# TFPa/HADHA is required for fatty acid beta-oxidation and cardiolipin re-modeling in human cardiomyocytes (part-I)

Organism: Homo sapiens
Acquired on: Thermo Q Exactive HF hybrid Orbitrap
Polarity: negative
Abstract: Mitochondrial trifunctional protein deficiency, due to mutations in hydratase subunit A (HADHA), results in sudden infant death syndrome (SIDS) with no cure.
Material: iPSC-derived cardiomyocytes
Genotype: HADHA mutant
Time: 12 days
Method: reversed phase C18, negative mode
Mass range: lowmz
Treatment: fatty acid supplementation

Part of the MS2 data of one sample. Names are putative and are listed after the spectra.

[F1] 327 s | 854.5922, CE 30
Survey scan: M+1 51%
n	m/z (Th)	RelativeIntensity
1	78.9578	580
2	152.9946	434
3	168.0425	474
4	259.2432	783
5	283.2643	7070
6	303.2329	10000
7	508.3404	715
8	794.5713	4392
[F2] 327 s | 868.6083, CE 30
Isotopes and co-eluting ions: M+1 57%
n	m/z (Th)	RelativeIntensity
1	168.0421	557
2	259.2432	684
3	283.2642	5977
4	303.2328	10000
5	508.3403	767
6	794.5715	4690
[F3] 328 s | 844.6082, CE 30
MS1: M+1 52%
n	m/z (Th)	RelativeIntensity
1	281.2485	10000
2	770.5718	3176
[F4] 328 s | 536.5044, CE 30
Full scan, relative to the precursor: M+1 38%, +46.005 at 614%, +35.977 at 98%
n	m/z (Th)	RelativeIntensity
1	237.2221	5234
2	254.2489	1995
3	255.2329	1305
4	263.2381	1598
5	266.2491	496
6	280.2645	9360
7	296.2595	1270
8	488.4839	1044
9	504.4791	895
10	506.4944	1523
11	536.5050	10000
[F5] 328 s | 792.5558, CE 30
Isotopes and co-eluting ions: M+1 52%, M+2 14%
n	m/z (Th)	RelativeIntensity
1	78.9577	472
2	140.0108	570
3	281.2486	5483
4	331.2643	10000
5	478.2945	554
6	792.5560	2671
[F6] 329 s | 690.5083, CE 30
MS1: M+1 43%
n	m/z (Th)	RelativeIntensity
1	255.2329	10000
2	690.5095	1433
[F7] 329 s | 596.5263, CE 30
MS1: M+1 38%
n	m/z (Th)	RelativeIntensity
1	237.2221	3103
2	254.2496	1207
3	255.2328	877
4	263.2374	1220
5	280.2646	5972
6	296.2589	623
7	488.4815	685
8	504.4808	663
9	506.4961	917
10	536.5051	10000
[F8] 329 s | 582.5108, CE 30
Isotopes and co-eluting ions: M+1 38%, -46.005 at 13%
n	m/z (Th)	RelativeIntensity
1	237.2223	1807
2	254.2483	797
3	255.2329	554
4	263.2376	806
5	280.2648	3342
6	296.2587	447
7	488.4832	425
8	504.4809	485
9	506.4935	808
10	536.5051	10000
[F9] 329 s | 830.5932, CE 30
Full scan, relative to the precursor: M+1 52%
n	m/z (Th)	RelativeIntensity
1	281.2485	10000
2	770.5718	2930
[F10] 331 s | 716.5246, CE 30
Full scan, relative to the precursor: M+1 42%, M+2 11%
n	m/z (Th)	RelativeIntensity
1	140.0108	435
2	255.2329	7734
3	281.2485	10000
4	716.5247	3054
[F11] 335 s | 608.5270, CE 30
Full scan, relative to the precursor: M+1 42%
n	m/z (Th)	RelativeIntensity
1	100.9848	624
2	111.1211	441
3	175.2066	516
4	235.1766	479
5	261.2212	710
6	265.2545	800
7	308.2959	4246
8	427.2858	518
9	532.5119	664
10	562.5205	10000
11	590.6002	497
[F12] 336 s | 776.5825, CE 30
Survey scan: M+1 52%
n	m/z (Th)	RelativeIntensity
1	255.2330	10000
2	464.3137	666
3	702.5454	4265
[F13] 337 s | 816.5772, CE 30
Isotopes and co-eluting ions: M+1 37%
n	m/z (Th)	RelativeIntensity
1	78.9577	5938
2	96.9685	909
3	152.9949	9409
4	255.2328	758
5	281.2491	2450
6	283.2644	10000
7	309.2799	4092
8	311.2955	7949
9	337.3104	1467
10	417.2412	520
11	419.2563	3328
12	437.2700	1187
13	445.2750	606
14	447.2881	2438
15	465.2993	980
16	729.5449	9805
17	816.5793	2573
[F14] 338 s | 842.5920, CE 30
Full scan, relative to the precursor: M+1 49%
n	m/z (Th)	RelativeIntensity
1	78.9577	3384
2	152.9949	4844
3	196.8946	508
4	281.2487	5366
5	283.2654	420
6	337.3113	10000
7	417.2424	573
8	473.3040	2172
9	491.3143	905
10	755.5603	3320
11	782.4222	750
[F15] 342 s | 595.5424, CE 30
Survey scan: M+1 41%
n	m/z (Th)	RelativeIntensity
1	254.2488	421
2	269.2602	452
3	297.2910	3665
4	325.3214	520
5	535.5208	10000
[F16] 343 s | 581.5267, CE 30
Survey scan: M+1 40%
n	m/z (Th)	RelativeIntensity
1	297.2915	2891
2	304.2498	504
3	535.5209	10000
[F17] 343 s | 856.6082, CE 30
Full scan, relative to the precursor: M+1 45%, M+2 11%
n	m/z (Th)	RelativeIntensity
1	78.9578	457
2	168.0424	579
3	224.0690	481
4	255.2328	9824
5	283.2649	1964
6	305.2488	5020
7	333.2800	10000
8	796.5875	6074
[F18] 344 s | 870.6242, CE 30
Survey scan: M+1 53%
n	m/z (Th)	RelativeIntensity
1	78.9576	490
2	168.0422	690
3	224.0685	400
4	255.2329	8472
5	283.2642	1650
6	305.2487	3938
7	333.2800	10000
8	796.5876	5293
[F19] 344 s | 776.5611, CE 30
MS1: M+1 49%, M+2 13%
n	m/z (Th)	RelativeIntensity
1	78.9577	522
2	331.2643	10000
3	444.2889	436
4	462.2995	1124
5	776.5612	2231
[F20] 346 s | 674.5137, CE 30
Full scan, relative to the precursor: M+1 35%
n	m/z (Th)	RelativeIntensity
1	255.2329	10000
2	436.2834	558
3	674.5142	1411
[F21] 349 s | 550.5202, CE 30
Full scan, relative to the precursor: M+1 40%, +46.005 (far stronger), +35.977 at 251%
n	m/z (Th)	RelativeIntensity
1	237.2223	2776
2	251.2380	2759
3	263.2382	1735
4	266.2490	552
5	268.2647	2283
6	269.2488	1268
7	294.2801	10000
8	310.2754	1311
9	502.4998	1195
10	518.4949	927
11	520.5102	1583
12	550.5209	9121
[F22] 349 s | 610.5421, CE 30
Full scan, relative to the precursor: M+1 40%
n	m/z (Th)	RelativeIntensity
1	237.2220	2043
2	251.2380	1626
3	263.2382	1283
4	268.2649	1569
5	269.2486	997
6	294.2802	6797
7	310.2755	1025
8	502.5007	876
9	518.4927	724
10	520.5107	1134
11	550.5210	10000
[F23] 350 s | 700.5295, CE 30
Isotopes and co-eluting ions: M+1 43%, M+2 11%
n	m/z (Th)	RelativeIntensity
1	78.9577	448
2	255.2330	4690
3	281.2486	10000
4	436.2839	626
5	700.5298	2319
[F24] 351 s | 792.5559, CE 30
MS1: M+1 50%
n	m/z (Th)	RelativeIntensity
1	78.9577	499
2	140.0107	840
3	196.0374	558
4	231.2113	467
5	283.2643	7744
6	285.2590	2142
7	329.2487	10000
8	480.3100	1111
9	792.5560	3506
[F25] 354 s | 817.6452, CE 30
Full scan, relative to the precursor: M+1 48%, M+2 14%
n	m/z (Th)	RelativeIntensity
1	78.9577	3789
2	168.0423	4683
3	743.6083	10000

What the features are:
F1 (854.5922): Head-group and chain ions give phosphatidylcholine: PC 18:0_20:4, C46H84NO8P, [M+HCOO]-.
Annotated peaks: 794.5713: C45H81NO8P-; 508.3404: C25H51NO7P-; 303.2329: C20H31O2-; 283.2643: C18H35O2-; 259.2432: C19H31-; 168.0425: C4H11NO4P-
F2 (868.6083): Fragments are those of a phosphatidylcholine. Mass fits PC 18:0_20:4, C46H84NO8P, as [M+CH3COO]-.
Annotated peaks: 794.5715: C45H81NO8P-; 508.3403: C25H51NO7P-; 303.2328: C20H31O2-; 283.2642: C18H35O2-; 259.2432: C19H31-; 168.0421: C4H11NO4P-
F3 (844.6082): phosphatidylcholine; PC 18:1_18:1; C44H84NO8P; [M+CH3COO]-.
Annotated peaks: 770.5718: C43H81NO8P-; 281.2485: C18H33O2-
F4 (536.5044): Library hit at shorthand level: Cer 34:1;O2 | C34H67NO3 | [M-H]-. Only the total of carbons and double bonds is known. Compound class: ceramide. Possibly an in-source product of F7.
Annotated peaks: 536.5050: precursor; 506.4944: C33H64NO2-; 504.4791: C33H62NO2-; 488.4839: C33H62NO-; 296.2595: C18H34NO2-; 280.2645: C18H34NO-; 263.2381: C18H31O-; 255.2329: C16H31O2-; 254.2489: C16H32NO-; 237.2221: C16H29O-
F5 (792.5558): Head-group and chain ions give phosphatidylethanolamine: PE 18:1_22:4, C45H80NO8P, [M-H]-. Chain lengths come from the fragments; sn-positions and double-bond positions are open.
Annotated peaks: 792.5560: precursor; 478.2945: C23H45NO7P-; 331.2643: C22H35O2-; 281.2486: C18H33O2-; 140.0108: C2H7NO4P-
F6 (690.5083): Lipid: PE 16:0_16:0 (C37H74NO8P, [M-H]-). The spectrum gives chain length, not branching or attachment site.
Annotated peaks: 690.5095: precursor; 255.2329: C16H31O2-
F7 (596.5263): Composition C36H70NO5-; not identified further. Likely class: Sphingolipids.
Annotated peaks: 536.5051: C34H66NO3-; 296.2589: C18H34NO2-; 280.2646: C18H34NO-; 263.2374: C18H31O-; 255.2328: C16H31O2-; 254.2496: C16H32NO-; 237.2221: C16H29O-
F8 (582.5108): Composition C35H68NO5-; not identified further. Likely class: Sphingolipids.
Annotated peaks: 536.5051: C34H66NO3-; 506.4935: C33H64NO2-; 488.4832: C33H62NO-; 296.2587: C18H34NO2-; 280.2648: C18H34NO-; 263.2376: C18H31O-; 255.2329: C16H31O2-; 254.2483: C16H32NO-; 237.2223: C16H29O-
F9 (830.5932): Level 3: PC 18:1_18:1 | C44H84NO8P | [M+HCOO]-.
Annotated peaks: 770.5718: C43H81NO8P-; 281.2485: C18H33O2-
F10 (716.5246): Level 3: PE 16:0_18:1 | C39H76NO8P | [M-H]-. Chain lengths come from the fragments; sn-positions and double-bond positions are open.
Annotated peaks: 716.5247: precursor; 281.2485: C18H33O2-; 255.2329: C16H31O2-; 140.0108: C2H7NO4P-
F11 (608.5270): Composition C37H70NO5-; not identified further. Likely class: Fatty Acyls. (p = 1.00).
Annotated peaks: 562.5205: C36H68NO3-; 308.2959: C20H38NO-; 265.2545: C18H33O-
F12 (776.5825): Likely formula C40H80NO7P ([M+CH3COO]-, ion C42H83NO9P-). Likely class: Glycerophospholipids.
Annotated peaks: 702.5454: C39H77NO7P-; 464.3137: C23H47NO6P-; 255.2330: C16H31O2-
F13 (816.5772): phosphatidylserine; PS 38:1; C44H84NO10P; [M-H]-.
Annotated peaks: 816.5793: precursor; 729.5449: C41H78O8P-; 465.2993: C23H46O7P-; 447.2881: C23H44O6P-; 445.2750: C30H37O3-; 437.2700: C28H37O4-; 419.2563: C21H40O6P-; 417.2412: C21H38O6P-; 337.3104: C22H41O2-; 311.2955: C20H39O2-; 309.2799: C20H37O2-; 283.2644: C18H35O2-; 281.2491: C18H33O2-; 255.2328: C16H31O2-; 152.9949: C3H6O5P-
F14 (842.5920): [M-H]- of PS 18:1_22:1, C46H86NO10P (rule-based lipid annotation).
Annotated peaks: 755.5603: C43H80O8P-; 491.3143: C25H48O7P-; 473.3040: C25H46O6P-; 417.2424: C28H33O3-; 337.3113: C22H41O2-; 281.2487: C18H33O2-; 152.9949: C3H6O5P-
F15 (595.5424): Composition C36H71N2O4-; not identified further. Likely class: Fatty Acyls.
Annotated peaks: 535.5208: C34H67N2O2-; 325.3214: C20H41N2O-; 297.2910: C18H37N2O-; 269.2602: C16H33N2O-; 254.2488: C16H32NO-
F16 (581.5267): Composition C35H69N2O4-; not identified further. Likely class: Fatty Acyls. (p = 0.97).
Annotated peaks: 535.5209: C34H67N2O2-; 304.2498: C16H34NO4-; 297.2915: C18H37N2O-
F17 (856.6082): Fragments are those of a phosphatidylcholine. Mass fits PC 16:0_22:3, C46H86NO8P, as [M+HCOO]-.
Annotated peaks: 796.5875: C45H83NO8P-; 333.2800: C22H37O2-; 305.2488: C20H33O2-; 283.2649: C18H35O2-; 255.2328: C16H31O2-; 224.0690: C7H15NO5P-; 168.0424: C4H11NO4P-
F18 (870.6242): Fragments are those of a phosphatidylcholine. Mass fits PC 16:0_22:3, C46H86NO8P, as [M+CH3COO]-.
Annotated peaks: 796.5876: C45H83NO8P-; 333.2800: C22H37O2-; 305.2487: C20H33O2-; 283.2642: C18H35O2-; 255.2329: C16H31O2-; 224.0685: C7H15NO5P-; 168.0422: C4H11NO4P-
F19 (776.5611): Likely formula C45H80NO7P ([M-H]-, ion C45H79NO7P-). Likely class: Glycerophospholipids.
Annotated peaks: 776.5612: precursor; 462.2995: C23H45NO6P-; 444.2889: C23H43NO5P-; 331.2643: C22H35O2-
F20 (674.5137): Likely formula C37H74NO7P ([M-H]-, ion C37H73NO7P-). Likely class: Glycerophospholipids.
Annotated peaks: 674.5142: precursor; 436.2834: C21H43NO6P-; 255.2329: C16H31O2-
F21 (550.5202): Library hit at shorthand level: Cer 35:1;O2 | C35H69NO3 | [M-H]-. (ceramide) Co-elutes with F22, which gives this ion as a fragment: possibly formed in the source.
Annotated peaks: 550.5209: precursor; 520.5102: C34H66NO2-; 518.4949: C34H64NO2-; 502.4998: C34H64NO-; 310.2754: C19H36NO2-; 294.2801: C19H36NO-; 269.2488: C17H33O2-; 268.2647: C17H34NO-; 263.2382: C18H31O-; 251.2380: C17H31O-; 237.2223: C16H29O-
F22 (610.5421): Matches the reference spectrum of Cer 35:1;O2: C35H69NO3, ion [M+CH3COO]-. Belongs to ceramide.
Annotated peaks: 550.5210: C35H68NO3-; 520.5107: C34H66NO2-; 518.4927: C34H64NO2-; 310.2755: C19H36NO2-; 294.2802: C19H36NO-; 269.2486: C17H33O2-; 268.2649: C17H34NO-; 263.2382: C18H31O-; 251.2380: C17H31O-; 237.2220: C16H29O-
F23 (700.5295): Likely formula C39H76NO7P ([M-H]-, ion C39H75NO7P-). Likely class: Glycerophospholipids.
Annotated peaks: 700.5298: precursor; 436.2839: C21H43NO6P-; 281.2486: C18H33O2-; 255.2330: C16H31O2-
F24 (792.5559): Fragments are those of a phosphatidylethanolamine. Mass fits PE 18:0_22:5, C45H80NO8P, as [M-H]-.
Annotated peaks: 792.5560: precursor; 480.3100: C23H47NO7P-; 329.2487: C22H33O2-; 285.2590: C21H33-; 283.2643: C18H35O2-; 231.2113: C17H27-; 196.0374: C5H11NO5P-
F25 (817.6452): Likely formula C43H87N2O6P ([M+CH3COO]-, ion C45H90N2O8P-). Likely class: Sphingolipids.
Annotated peaks: 743.6083: C42H84N2O6P-; 168.0423: C4H11NO4P-
